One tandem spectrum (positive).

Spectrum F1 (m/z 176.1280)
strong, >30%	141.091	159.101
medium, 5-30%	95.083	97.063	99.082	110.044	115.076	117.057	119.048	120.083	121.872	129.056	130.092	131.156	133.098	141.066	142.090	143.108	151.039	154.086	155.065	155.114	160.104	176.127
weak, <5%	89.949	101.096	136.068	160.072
The ion is C8H18NO3+. Elutes at 89 s.
Peaks: 115.076 = C6H11O2+ loss of C2H7NO; 141.091 = C8H13O2+ loss of H2O + NH3; 159.101 = C8H15O3+ loss of NH3; 176.127 = C8H18NO3+ (precursor)

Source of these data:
Organism or sample type: Homo sapiens
Mass spectrometer: maXis
Preparation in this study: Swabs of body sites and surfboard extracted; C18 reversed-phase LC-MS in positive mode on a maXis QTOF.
Run details: method: C18 reversed phase, positive mode, maXis; material: skin swab: Head
Data set: Surferbiome Ireland
MassIVE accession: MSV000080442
